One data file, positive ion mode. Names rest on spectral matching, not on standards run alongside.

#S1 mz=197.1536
{"mzs": [81.0701, 83.0858, 85.0286, 85.0649, 87.0806, 95.0856, 97.0648, 97.1013, 97.9989, 99.0442, 101.0961, 109.0648, 109.1013, 111.0806, 113.0598, 121.1013, 123.0809, 123.1172, 127.0753, 137.0962, 137.1325, 151.1487, 179.1438, 197.1539], "intensities": [2.9, 4.8, 15.4, 4.9, 2.9, 5.6, 9.2, 4.0, 2.0, 97.5, 7.3, 2.3, 4.5, 4.6, 4.1, 3.7, 4.2, 2.2, 3.8, 4.2, 2.7, 3.6, 3.7, 100.0], "assignment": ["", "C6H11+", "C4H5O2+", "C5H9O+", "", "C7H11+", "C6H9O+", "C7H13+", "", "C5H7O2+", "C6H13O+", "", "C8H13+", "C7H11O+", "C6H9O2+", "", "C8H11O+", "", "", "C9H13O+", "", "", "", "precursor"]}
Call: Ion formula C12H21O2+; adduct and structure open. Retention time: 266 s.

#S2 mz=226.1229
{"mzs": [84.9598, 91.0543, 148.0757, 162.0075, 181.1012, 226.1228], "intensities": [3.9, 100.0, 8.9, 5.4, 10.3, 19.3], "assignment": ["", "C7H7+", "C9H10NO+", "", "C14H13+", "precursor"]}
Call: Ion formula C15H16NO+; adduct and structure open. Retention time: 249 s.

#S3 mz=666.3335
{"mzs": [83.0494, 91.9016, 94.8901, 111.0442, 155.0704, 163.8269, 163.9048, 173.0811, 185.8813, 199.0970, 217.1077, 236.0169, 261.1328, 590.5988, 605.2802, 649.3073], "intensities": [3.8, 3.0, 3.0, 11.3, 100.0, 3.2, 2.9, 24.0, 3.2, 3.7, 31.7, 3.1, 3.5, 3.3, 8.6, 62.9], "assignment": ["", "", "", "C6H7O2+", "C8H11O3+", "", "", "C8H13O4+", "", "", "C10H17O5+", "", "", "", "C28H45O14+", "C30H49O15+"]}
Call: Likely formula C30H48O15 ([M+NH4]+, ion C30H52NO15+). Retention time: 251 s.
Ranked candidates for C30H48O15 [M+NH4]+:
  O=C1CCCCC(=O)OCCOCCOC(=O)CCCCC(=O)OCCOCCOC(=O)CCCCC(=O)OCCOCCO1 (in silico) (21%)
  none of these (79%)

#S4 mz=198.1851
{"mzs": [81.0702, 83.0857, 86.8774, 91.0543, 97.1012, 140.1434, 144.9667, 163.1484, 174.9849, 181.1013, 181.1588, 198.1858], "intensities": [5.2, 11.6, 3.5, 100.0, 8.2, 7.3, 6.2, 18.7, 6.3, 5.8, 4.8, 16.4], "assignment": ["C6H9+", "C6H11+", "", "C7H7+", "C7H13+", "C9H18N+", "", "C12H19+", "", "", "C12H21O+", "precursor"]}
Call: Ion formula C12H24NO+; adduct and structure open. Retention time: 218 s.

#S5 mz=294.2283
{"mzs": [86.0916, 87.0443, 90.9767, 97.1017, 115.1119, 117.0910, 148.1219, 173.1540, 249.2066, 253.1409, 259.3127, 277.2024], "intensities": [5.5, 75.9, 6.6, 6.0, 100.0, 26.9, 7.1, 67.3, 12.5, 16.8, 5.6, 18.2], "assignment": ["", "C4H7O2+", "", "C7H13+", "C7H15O+", "C6H13O2+", "", "C10H21O2+", "C13H29O4+", "", "", "C14H29O5+"]}
Call: Likely formula C14H28O5 ([M+NH4]+, ion C14H32NO5+). Retention time: 274 s.
Ranked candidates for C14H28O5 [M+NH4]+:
  2-[2-(2-butoxypropoxy)propoxy]propyl formate, CCCCOC(C)COC(C)COC(C)COC=O (9%)
  CCCCOCC(C)OCC(C)OCC(C)OC=O (in silico) (7%)
  CCCCOCCCOCCCOCCCOC=O (in silico) (3%)
  2-[2-(2-butan-2-yloxypropoxy)propoxy]propyl formate, CCC(C)OC(C)COC(C)COC(C)COC=O (3%)
  none of these (78%)

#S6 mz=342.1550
{"mzs": [149.0232, 193.0496, 237.0763, 281.1026, 325.1287], "intensities": [14.2, 100.0, 16.4, 7.7, 9.2], "assignment": ["C8H5O3+", "C10H9O4+", "C12H13O5+", "C14H17O6+", "C16H21O7+"]}
Call: Likely formula C16H20O7 ([M+NH4]+, ion C16H24NO7+). Retention time: 209 s.
Ranked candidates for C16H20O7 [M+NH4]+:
  O=C1OCCOCCOCCOCCOC(=O)c2cccc1c2 (27%)
  O=C1OCCOCCOCCOCCOC(=O)c2ccccc21 (8%)
  O=C1OCCOCCOCCOCCOC(=O)c2ccc1cc2 (4%)
  none of these (61%)

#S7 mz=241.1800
{"mzs": [76.8784, 81.0704, 83.0857, 85.0652, 85.1017, 95.0859, 97.0651, 97.1011, 99.0805, 107.0852, 109.1013, 111.1174, 121.1011, 139.1117, 143.1074, 153.1636, 171.1744, 195.1747, 209.0597, 223.1691, 241.1798], "intensities": [3.2, 5.1, 14.1, 4.9, 3.4, 8.7, 3.4, 18.9, 8.4, 5.2, 7.2, 5.7, 6.2, 26.6, 4.0, 5.3, 6.3, 4.9, 19.8, 9.4, 100.0], "assignment": ["", "C6H9+", "C6H11+", "C5H9O+", "C6H13+", "C7H11+", "C6H9O+", "C7H13+", "C6H11O+", "C8H11+", "C8H13+", "C8H15+", "C9H13+", "C9H15O+", "C8H15O2+", "C11H21+", "C11H23O+", "C13H23O+", "", "C14H23O2+", "precursor"]}
Call: Ion formula C14H25O3+; adduct and structure open. Retention time: 253 s.

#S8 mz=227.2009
{"mzs": [81.0701, 83.0858, 85.0650, 90.9768, 93.0700, 95.0857, 97.1014, 99.0806, 107.0857, 109.1014, 111.1169, 113.0961, 116.1069, 121.1013, 123.1169, 125.0963, 127.1119, 135.1170, 139.1121, 149.1328, 151.1484, 153.1274, 165.1639, 167.1433, 186.1855, 191.1797, 209.1906, 227.2010], "intensities": [20.9, 29.0, 18.9, 25.6, 10.2, 100.0, 11.0, 12.3, 33.9, 91.4, 9.0, 3.8, 5.1, 61.8, 44.4, 6.3, 8.6, 52.8, 7.1, 51.1, 89.5, 6.1, 5.6, 3.3, 21.0, 74.8, 4.8, 10.6], "assignment": ["C6H9+", "C6H11+", "C5H9O+", "", "C7H9+", "C7H11+", "C7H13+", "C6H11O+", "C8H11+", "C8H13+", "C8H15+", "", "", "C9H13+", "C9H15+", "C8H13O+", "C8H15O+", "", "C9H15O+", "C11H17+", "C11H19+", "C10H17O+", "C12H21+", "", "", "C14H23+", "C14H25O+", "precursor"]}
Call: Ion formula C14H27O2+; adduct and structure open. Retention time: 269 s.

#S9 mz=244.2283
{"mzs": [86.0602, 100.0758, 226.2167, 244.2275], "intensities": [6.4, 14.1, 100.0, 29.9], "assignment": ["C4H8NO+", "C5H10NO+", "C14H28NO+", "precursor"]}
Call: Likely formula C14H29NO2 ([M+H]+, ion C14H30NO2+). Retention time: 222 s.

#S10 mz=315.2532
{"mzs": [79.0544, 81.0701, 83.0859, 85.1013, 93.0700, 95.0856, 97.1014, 105.0337, 107.0857, 109.1013, 113.0961, 119.0855, 121.1013, 123.1169, 127.1118, 133.1012, 135.1169, 139.1120, 147.1166, 149.0599, 149.1327, 153.1274, 173.1175, 187.1331, 203.1277, 261.2220, 279.2321, 297.2409], "intensities": [9.0, 50.1, 8.2, 16.0, 19.6, 45.8, 7.8, 8.6, 13.5, 38.9, 23.9, 9.4, 28.1, 20.7, 36.4, 14.5, 30.9, 16.1, 10.0, 45.1, 13.0, 14.5, 9.0, 6.8, 9.0, 16.9, 100.0, 6.8], "assignment": ["C6H7+", "C6H9+", "C6H11+", "C6H13+", "C7H9+", "C7H11+", "C7H13+", "C7H5O+", "C8H11+", "C8H13+", "C7H13O+", "C9H11+", "C9H13+", "C9H15+", "", "C10H13+", "C10H15+", "", "C11H15+", "", "C11H17+", "C10H17O+", "", "C10H19O3+", "", "C18H29O+", "C18H31O2+", ""]}
Call: Tentative: FA 18:1;O2 (C18H34O4, [M+H]+). Retention time: 246 s.

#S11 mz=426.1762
{"mzs": [95.9512, 127.0371, 149.0238, 155.0704, 166.0379, 193.0496, 237.0764, 281.1015, 365.1217, 370.6938, 409.1494], "intensities": [2.2, 2.9, 11.1, 32.6, 2.4, 47.8, 19.1, 16.5, 11.2, 3.0, 100.0], "assignment": ["", "", "C8H5O3+", "C8H11O3+", "", "C10H9O4+", "C12H13O5+", "C14H17O6+", "C18H21O8+", "", "C20H25O9+"]}
Call: Likely formula C20H24O9 ([M+NH4]+, ion C20H28NO9+). Class: Carboxylic acids and derivatives. Retention time: 243 s.
Ranked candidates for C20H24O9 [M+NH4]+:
  O=C1CCCCC(=O)OCCOC(=O)c2cccc(c2)C(=O)OCCOCCO1 (10%)
  O=C1CCCCC(=O)OCCOC(=O)c2ccccc2C(=O)OCCOCCO1 (5%)
  none of these (85%)

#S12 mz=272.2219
{"mzs": [100.0757, 160.0969, 272.2222], "intensities": [80.5, 100.0, 63.7], "assignment": ["C5H10NO+", "C7H14NO3+", "precursor"]}
Call: Likely formula C15H29NO3 ([M+H]+, ion C15H30NO3+). Retention time: 216 s.

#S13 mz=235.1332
{"mzs": [93.0699, 97.0636, 123.0438, 126.0414, 151.0754, 152.9473, 161.0599, 170.9573, 175.0752, 175.1125, 179.0703, 189.1279, 202.0996, 217.1229, 235.1331], "intensities": [2.6, 2.1, 2.4, 2.2, 6.5, 6.3, 10.7, 13.4, 3.6, 4.8, 71.7, 7.0, 2.4, 14.0, 100.0], "assignment": ["", "", "", "", "C9H11O2+", "", "C10H9O2+", "", "C11H11O2+", "C12H15O+", "C10H11O3+", "C13H17O+", "", "C14H17O2+", "precursor"]}
Call: Ion formula C14H19O3+; adduct and structure open. Retention time: 260 s.

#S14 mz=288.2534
{"mzs": [83.0857, 100.1122, 101.0962, 118.1227, 135.1170, 144.1020, 252.2325, 270.2430, 288.2537], "intensities": [43.0, 21.9, 3.0, 100.0, 3.2, 12.0, 2.8, 46.2, 37.4], "assignment": ["C6H11+", "C6H14N+", "", "C6H16NO+", "", "C7H14NO2+", "", "C16H32NO2+", "precursor"]}
Call: Likely formula C16H33NO3 ([M+H]+, ion C16H34NO3+). Retention time: 246 s.

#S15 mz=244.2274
{"mzs": [81.0701, 83.0857, 85.0650, 93.0700, 95.0857, 97.1013, 99.0806, 107.0857, 107.9668, 109.1014, 111.1170, 113.0962, 121.1014, 123.1169, 125.0963, 125.1332, 127.1120, 135.1170, 137.1326, 139.1117, 141.1279, 149.1327, 151.1483, 153.1275, 165.1643, 191.1796, 209.1897, 227.2009], "intensities": [10.0, 15.8, 8.9, 4.6, 45.0, 4.8, 8.2, 15.3, 2.3, 43.5, 3.2, 2.9, 31.0, 25.5, 3.7, 2.2, 8.0, 26.5, 3.3, 4.7, 3.2, 32.2, 58.9, 4.2, 3.6, 100.0, 9.5, 78.1], "assignment": ["C6H9+", "C6H11+", "C5H9O+", "C7H9+", "C7H11+", "C7H13+", "C6H11O+", "C8H11+", "", "C8H13+", "", "", "C9H13+", "C9H15+", "", "", "C8H15O+", "", "", "", "", "C11H17+", "C11H19+", "", "", "C14H23+", "C14H25O+", "C14H27O2+"]}
Call: Ion formula C14H30NO2+; adduct and structure open. Retention time: 270 s.

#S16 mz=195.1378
{"mzs": [81.0700, 83.0858, 89.0599, 93.0699, 95.0857, 107.0856, 109.1013, 111.0442, 111.0805, 121.1013, 123.1168, 125.0962, 133.1012, 135.0440, 135.0806, 135.1169, 136.0474, 137.0962, 137.1321, 139.0754, 149.1326, 151.1484, 153.0913, 153.1276, 167.1433, 177.1285, 177.1640, 195.1383], "intensities": [11.7, 7.9, 6.1, 17.9, 46.3, 23.4, 100.0, 4.3, 44.0, 24.9, 10.4, 32.3, 5.4, 5.5, 3.4, 11.0, 15.7, 3.4, 3.4, 31.0, 66.2, 19.2, 8.6, 4.4, 48.0, 3.6, 42.6, 35.5], "assignment": ["C6H9+", "C6H11+", "", "C7H9+", "C7H11+", "C8H11+", "C8H13+", "C6H7O2+", "C7H11O+", "C9H13+", "C9H15+", "C8H13O+", "C10H13+", "", "", "C10H15+", "", "", "", "C8H11O2+", "C11H17+", "C11H19+", "C9H13O2+", "C10H17O+", "C11H19O+", "", "", "precursor"]}
Call: Ion formula C12H19O2+; adduct and structure open. Retention time: 237 s.

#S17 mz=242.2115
{"mzs": [81.0656, 81.0699, 83.0857, 93.0697, 95.0857, 97.0644, 97.1011, 105.0700, 107.0857, 109.1013, 119.0859, 121.1009, 131.9743, 133.1014, 147.1167, 149.1327, 159.9689, 175.1485, 175.8139, 177.9797, 193.1589, 210.1853, 225.1853, 242.2118], "intensities": [2.6, 12.6, 7.3, 7.4, 19.0, 2.8, 2.9, 2.9, 3.1, 11.8, 6.3, 3.7, 2.9, 5.6, 3.9, 2.7, 2.4, 6.2, 2.7, 5.3, 3.2, 22.0, 8.5, 100.0], "assignment": ["", "C6H9+", "C6H11+", "C7H9+", "C7H11+", "C6H9O+", "C7H13+", "C8H9+", "C8H11+", "C8H13+", "C9H11+", "C9H13+", "", "C10H13+", "C11H15+", "C11H17+", "", "C13H19+", "", "", "C13H21O+", "C13H24NO+", "C14H25O2+", "precursor"]}
Call: Ion formula C14H28NO2+; adduct and structure open. Retention time: 232 s.

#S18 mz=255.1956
{"mzs": [83.0858, 85.0650, 95.0856, 99.0805, 107.0856, 109.1012, 113.0599, 113.0958, 121.1012, 123.0804, 123.1169, 125.0961, 135.1168, 137.0962, 139.1119, 151.1119, 151.1481, 161.1325, 175.1482, 177.1276, 177.1638, 179.1432, 191.1794, 195.1379, 201.1637, 209.1172, 219.1745, 237.1851], "intensities": [9.9, 10.9, 29.3, 8.6, 35.4, 59.0, 18.7, 8.5, 52.5, 14.0, 14.6, 8.3, 26.3, 25.2, 11.7, 20.2, 10.1, 24.5, 13.1, 12.0, 26.9, 19.3, 72.9, 28.5, 12.5, 15.5, 46.7, 100.0], "assignment": ["C6H11+", "C5H9O+", "C7H11+", "C6H11O+", "C8H11+", "C8H13+", "C6H9O2+", "C7H13O+", "C9H13+", "C8H11O+", "C9H15+", "C8H13O+", "C10H15+", "C9H13O+", "C9H15O+", "C10H15O+", "C11H19+", "C12H17+", "C13H19+", "C12H17O+", "C13H21+", "C12H19O+", "C14H23+", "C12H19O2+", "C15H21+", "", "C15H23O+", "C15H25O2+"]}
Call: Ion formula C15H27O3+; adduct and structure open. Retention time: 255 s.

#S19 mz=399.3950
{"mzs": [82.0646, 100.1122, 117.1387, 172.9425, 212.2365, 237.2350, 246.1666, 364.3589, 380.7196, 381.3844, 399.3953], "intensities": [2.3, 58.0, 14.5, 2.5, 3.5, 2.1, 2.1, 8.3, 2.4, 100.0, 45.9], "assignment": ["", "C6H14N+", "C6H17N2+", "", "", "", "", "C24H46NO+", "", "C24H49N2O+", "precursor"]}
Call: Likely formula C24H50N2O2 ([M+H]+, ion C24H51N2O2+). Retention time: 263 s.
Ranked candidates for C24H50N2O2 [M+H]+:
  N-(6-aminohexyl)-12-hydroxyoctadecanamide, CCCCCCC(O)CCCCCCCCCCC(=O)NCCCCCCN (30%)
  CCCCCCCCCCCCCCCC(O)CC(=O)NCCCCCCN (in silico) (4%)
  CCCCCCCCC(O)CCCCCCCCC(=O)NCCCCCCN (in silico) (3%)
  none of these (63%)

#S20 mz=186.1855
{"mzs": [84.9599, 116.1072, 163.0026, 186.1855], "intensities": [4.1, 50.5, 1.7, 100.0], "assignment": ["", "C6H14NO+", "", "precursor"]}
Call: Likely formula C11H23NO ([M+H]+, ion C11H24NO+). Retention time: 265 s.
Ranked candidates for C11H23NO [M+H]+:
  CCC(C)CNC(=O)C(C)C(C)C (in silico) (20%)
  3-methyl-N-(2-methylbutyl)pentanamide, CCC(C)CNC(=O)CC(C)CC (5%)
  N-[(2S)-2-methylbutyl]hexanamide, CCCCCC(=O)NCC(C)CC (5%)
  N-pentylhexanamide, CCCCCNC(=O)CCCCC (3%)
  none of these (67%)

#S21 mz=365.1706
{"mzs": [100.0392, 140.1432, 146.9820, 164.9927, 203.0441, 205.9905, 247.0709, 265.0816, 321.1433, 365.1707], "intensities": [1.8, 14.9, 25.1, 5.2, 2.6, 2.1, 20.6, 27.1, 2.8, 100.0], "assignment": ["", "", "C2H5NaO4P+", "C2H7NaO5P+", "C6H13NaO4P+", "", "C8H17NaO5P+", "C8H19NaO6P+", "C12H27NaO6P+", "precursor"]}
Call: Likely formula C14H31O7P ([M+Na]+, ion C14H31NaO7P+). Retention time: 233 s.
Ranked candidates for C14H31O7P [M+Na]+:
  bis(2-butoxyethyl) 2-hydroxyethyl phosphate, CCCCOCCOP(=O)(OCCO)OCCOCCCC (56%)
  none of these (44%)

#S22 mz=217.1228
{"mzs": [77.0059, 80.9480, 83.0495, 85.1013, 90.9766, 105.0354, 111.0441, 117.1332, 119.0859, 131.0855, 133.0656, 142.0780, 147.1167, 156.0943, 157.1013, 159.0802, 171.1169, 173.0957, 173.1323, 175.1118, 189.1277, 199.1121, 202.0987, 217.1227], "intensities": [5.7, 13.3, 10.2, 3.3, 4.3, 2.3, 100.0, 3.0, 2.8, 8.9, 3.2, 3.9, 6.6, 14.6, 53.4, 2.7, 73.4, 3.1, 6.2, 12.7, 43.9, 28.2, 3.5, 61.6], "assignment": ["", "", "C5H7O+", "", "", "", "C6H7O2+", "", "", "C10H11+", "", "", "C11H15+", "C12H12+•", "C12H13+", "", "C13H15+", "", "C13H17+", "C12H15O+", "C13H17O+", "C14H15O+", "", "precursor"]}
Call: Ion formula C14H17O2+; adduct and structure open. Retention time: 248 s.

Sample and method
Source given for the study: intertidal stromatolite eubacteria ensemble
MS platform: Q Exactive
Preparation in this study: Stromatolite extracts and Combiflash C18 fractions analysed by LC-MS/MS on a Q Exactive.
Setting: intertidal pool
Data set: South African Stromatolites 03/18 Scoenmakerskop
